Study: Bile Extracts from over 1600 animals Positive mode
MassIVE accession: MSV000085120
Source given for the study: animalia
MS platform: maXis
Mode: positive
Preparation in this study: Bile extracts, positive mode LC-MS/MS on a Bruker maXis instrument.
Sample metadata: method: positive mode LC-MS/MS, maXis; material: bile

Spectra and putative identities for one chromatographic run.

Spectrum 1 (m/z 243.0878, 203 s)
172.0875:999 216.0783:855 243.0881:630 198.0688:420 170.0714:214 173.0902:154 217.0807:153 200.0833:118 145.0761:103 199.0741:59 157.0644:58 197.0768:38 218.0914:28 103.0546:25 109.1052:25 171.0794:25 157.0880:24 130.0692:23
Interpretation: [M+H]+, C12H10N4O2, Cc1cc2nc3[nH]c(=O)[nH]c(=O)c3nc2cc1C, lumichrome [level 2]. (Pteridines and derivatives).
Peak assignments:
- 103.0546 = C8H7+
- 145.0761 = C9H9N2+
- 170.0714 = C10H8N3+
- 172.0875 = C10H10N3+
- 200.0833 = C11H10N3O+
- 216.0783 = C11H10N3O2+
- 243.0881 = C12H11N4O2+ (precursor)

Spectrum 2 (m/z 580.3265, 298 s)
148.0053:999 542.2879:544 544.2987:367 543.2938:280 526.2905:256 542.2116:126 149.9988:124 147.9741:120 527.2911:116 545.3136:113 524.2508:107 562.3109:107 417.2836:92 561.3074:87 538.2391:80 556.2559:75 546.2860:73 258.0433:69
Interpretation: C29H51NNaO7S+; most likely C29H51NO7S as [M+Na]+. No structure assigned. Class: Steroids and steroid derivatives. Estimated probability 0.94.
Peak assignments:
- 148.0053 = C4H6NO3S+
- 149.9988 = C5H5NNaOS+
- 258.0433 = C10H12NO5S+
- 562.3109 = C29H49NNaO6S+
Ranked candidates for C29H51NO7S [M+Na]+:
- 0.10 CC(CCCC(C)C1CCC2C3C(O)CC4CC(O)CCC4(C)C3CC(O)C12C)C(=O)NCCS(=O)(=O)O
- 0.05 CC(CCC(O)C(C)C(=O)NCCS(=O)(=O)O)C1CCC2C3C(O)CC4CC(O)CCC4(C)C3CCC12C (in silico)
- 0.85 something else

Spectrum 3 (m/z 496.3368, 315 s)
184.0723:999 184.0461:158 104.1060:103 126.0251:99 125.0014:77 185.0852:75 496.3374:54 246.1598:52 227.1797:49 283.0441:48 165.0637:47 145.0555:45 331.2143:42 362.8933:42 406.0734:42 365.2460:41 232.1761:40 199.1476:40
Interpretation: Level 3: LPC 16:0 | C24H50NO7P | [M+H]+.
Peak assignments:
- 104.1060 = C5H14NO+
- 184.0723 = C5H15NO4P+
- 227.1797 = C17H23+
- 365.2460 = C18H38O5P+
- 496.3374 = C24H51NO7P+ (precursor)

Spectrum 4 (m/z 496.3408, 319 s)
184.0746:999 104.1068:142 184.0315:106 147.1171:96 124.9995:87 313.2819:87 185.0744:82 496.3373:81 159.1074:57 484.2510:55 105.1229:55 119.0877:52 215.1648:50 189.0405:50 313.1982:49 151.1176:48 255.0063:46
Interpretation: Level 3: LPC 16:0 | C24H50NO7P | [M+H]+.
Peak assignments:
- 104.1068 = C5H14NO+
- 124.9995 = C2H6O4P+
- 147.1171 = C11H15+
- 215.1648 = C12H23O3+
- 496.3373 = C24H51NO7P+ (precursor)

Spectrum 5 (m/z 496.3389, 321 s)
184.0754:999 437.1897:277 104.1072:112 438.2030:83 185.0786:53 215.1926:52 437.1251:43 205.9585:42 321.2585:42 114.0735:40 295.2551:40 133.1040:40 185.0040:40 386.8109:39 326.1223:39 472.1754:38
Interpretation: The ion is C24H51NO7P+. Class: Glycerophospholipids. Estimated probability 0.95.
Peak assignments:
- 104.1072 = C5H14NO+
- 184.0754 = C12H10NO+

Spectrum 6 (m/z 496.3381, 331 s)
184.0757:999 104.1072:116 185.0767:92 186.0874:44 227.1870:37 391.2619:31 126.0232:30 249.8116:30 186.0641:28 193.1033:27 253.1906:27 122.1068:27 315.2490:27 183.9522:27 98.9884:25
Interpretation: The ion is C24H51NO7P+. Estimated probability 0.99.
Peak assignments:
- 104.1072 = C5H14NO+
- 184.0757 = C12H10NO+
- 186.0874 = C5H17NO4P+

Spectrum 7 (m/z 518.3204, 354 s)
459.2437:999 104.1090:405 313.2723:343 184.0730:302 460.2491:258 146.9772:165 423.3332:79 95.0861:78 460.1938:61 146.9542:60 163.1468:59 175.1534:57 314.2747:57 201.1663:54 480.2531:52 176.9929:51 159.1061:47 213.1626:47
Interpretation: Lipid LPC 16:0 (C24H50NO7P, [M+Na]+); chains and positions are not fixed. Estimated probability 0.92.
Peak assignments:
- 95.0861 = C7H11+
- 313.2723 = C19H37O3+
- 459.2437 = C21H41NaO7P+

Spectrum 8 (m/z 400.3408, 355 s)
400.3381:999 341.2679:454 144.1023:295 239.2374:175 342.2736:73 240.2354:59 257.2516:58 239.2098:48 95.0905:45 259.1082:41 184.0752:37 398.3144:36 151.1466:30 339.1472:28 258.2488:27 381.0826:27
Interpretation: Level 3: C23H46NO4 | [M]+ | CAR 16:0 or isomer.
Peak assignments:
- 144.1023 = C7H14NO2+
- 151.1466 = C11H19+
- 239.2374 = C16H31O+
- 341.2679 = C20H37O4+
- 400.3381 = C23H46NO4+ (precursor)
